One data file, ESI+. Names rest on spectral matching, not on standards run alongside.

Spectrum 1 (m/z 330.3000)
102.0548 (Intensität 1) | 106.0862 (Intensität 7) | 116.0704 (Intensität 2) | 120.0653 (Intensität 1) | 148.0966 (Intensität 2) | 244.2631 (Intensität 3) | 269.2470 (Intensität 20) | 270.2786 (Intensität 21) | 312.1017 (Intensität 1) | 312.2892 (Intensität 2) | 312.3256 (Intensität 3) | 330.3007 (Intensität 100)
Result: Likely formula C19H39NO3 ([M+H]+, ion C19H40NO3+). Eluted at 21.4 min.
Peak formulas, by exact mass: 102.0548 C4H8NO2+; 106.0862 C4H12NO2+; 116.0704 C5H10NO2+; 120.0653 C4H10NO3+; 148.0966 C6H14NO3+; 244.2631 C15H34NO+ (loss of C4H6O2); 269.2470 C17H33O2+ (loss of C2H7NO); 270.2786 C17H36NO+ (loss of C2H4O2); 312.2892 C19H38NO2+ (loss of H2O); 330.3007 precursor
Possible structures for C19H39NO3 [M+H]+ (probability): CCCCCCCCCCCCCCCNC(C(=O)O)C(C)O, p=0.30; N,N-bis(2-hydroxyethyl)pentadecanamide, CCCCCCCCCCCCCCC(=O)N(CCO)CCO, p=0.05; not listed, p=0.65

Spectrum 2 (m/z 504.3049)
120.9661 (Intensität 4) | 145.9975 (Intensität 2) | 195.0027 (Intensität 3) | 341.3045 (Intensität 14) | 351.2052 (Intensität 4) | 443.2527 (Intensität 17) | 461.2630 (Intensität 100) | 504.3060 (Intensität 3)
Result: C23H48NO7P, seen as [M+Na]+: LPE 18:0. Eluted at 21.9 min.
Peak formulas, by exact mass: 145.9975 C2H6NNaO3P+; 195.0027 C3H9NaO6P+; 341.3045 C21H41O3+; 443.2527 C21H41NaO6P+ (loss of C2H7NO); 461.2630 C21H43NaO7P+ (loss of C2H5N); 504.3060 precursor

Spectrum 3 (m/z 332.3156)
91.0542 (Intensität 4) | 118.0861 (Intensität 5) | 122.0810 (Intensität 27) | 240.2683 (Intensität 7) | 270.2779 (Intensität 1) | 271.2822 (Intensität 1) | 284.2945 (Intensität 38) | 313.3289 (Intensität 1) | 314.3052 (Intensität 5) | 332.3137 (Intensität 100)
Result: Tentative composition C19H42NO3+. Eluted at 21.5 min.
Peak formulas, by exact mass: 91.0542 C7H7+; 118.0861 C5H12NO2+; 122.0810 C4H12NO3+; 240.2683 C16H34N+ (loss of C3H8O3); 284.2945 C18H38NO+ (loss of CH4O2); 314.3052 C19H40NO2+ (loss of H2O); 332.3137 precursor

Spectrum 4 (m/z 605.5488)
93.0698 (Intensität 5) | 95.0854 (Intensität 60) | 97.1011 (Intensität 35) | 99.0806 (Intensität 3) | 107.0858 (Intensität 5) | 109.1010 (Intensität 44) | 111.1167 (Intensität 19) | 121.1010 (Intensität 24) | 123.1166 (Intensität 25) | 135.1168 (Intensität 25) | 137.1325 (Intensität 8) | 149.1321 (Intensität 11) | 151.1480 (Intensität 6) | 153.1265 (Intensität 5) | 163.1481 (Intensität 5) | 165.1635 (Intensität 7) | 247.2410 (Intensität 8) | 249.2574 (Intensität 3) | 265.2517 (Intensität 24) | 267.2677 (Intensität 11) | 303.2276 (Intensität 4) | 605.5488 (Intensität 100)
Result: Ion formula C39H73O4+; adduct and structure open. Likely class: Glycerolipids. Eluted at 24.1 min.
Peak formulas, by exact mass: 93.0698 C7H9+; 95.0854 C7H11+; 97.1011 C7H13+; 99.0806 C6H11O+; 107.0858 C8H11+; 109.1010 C8H13+; 111.1167 C8H15+; 121.1010 C9H13+; 123.1166 C9H15+; 135.1168 C10H15+; 137.1325 C10H17+; 149.1321 C11H17+; 151.1480 C11H19+; 153.1265 C10H17O+; 163.1481 C12H19+; 165.1635 C12H21+; 247.2410 C18H31+; 249.2574 C18H33+; 265.2517 C18H33O+; 267.2677 C18H35O+; 605.5488 precursor

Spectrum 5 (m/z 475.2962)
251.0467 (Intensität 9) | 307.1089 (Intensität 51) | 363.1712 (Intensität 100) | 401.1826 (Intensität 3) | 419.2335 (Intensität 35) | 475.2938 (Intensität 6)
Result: Likely formula C28H43O4P ([M+H]+, ion C28H44O4P+). Likely class: Organic phosphoric acids and derivatives. Eluted at 22.8 min.
Peak formulas, by exact mass: 251.0467 C12H12O4P+; 307.1089 C16H20O4P+; 363.1712 C20H28O4P+; 419.2335 C24H36O4P+ (loss of C4H8); 475.2938 precursor
Possible structures for C28H43O4P [M+H]+ (probability): bis(2,4-ditert-butylphenyl) hydrogen phosphate, CC(C)(C)c1ccc(OP(=O)(O)Oc2ccc(C(C)(C)C)cc2C(C)(C)C)c(C(C)(C)C)c1, p=0.36; not listed, p=0.64

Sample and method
Organism or sample type: Homo sapiens
MS platform: LTQ Orbitrap Velos
Study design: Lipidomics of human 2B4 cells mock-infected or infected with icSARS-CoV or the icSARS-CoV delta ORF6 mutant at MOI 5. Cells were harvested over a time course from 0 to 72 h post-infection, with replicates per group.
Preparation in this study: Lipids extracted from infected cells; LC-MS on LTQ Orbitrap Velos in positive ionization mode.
Sample metadata: dose: MOI 5; time: 60 h post-infection; strain: 2B4; material: cells; treatment: icSARS-CoV delta ORF6 mutant infection; method: lipidomics, positive ionization, LTQ Orbitrap Velos
Project: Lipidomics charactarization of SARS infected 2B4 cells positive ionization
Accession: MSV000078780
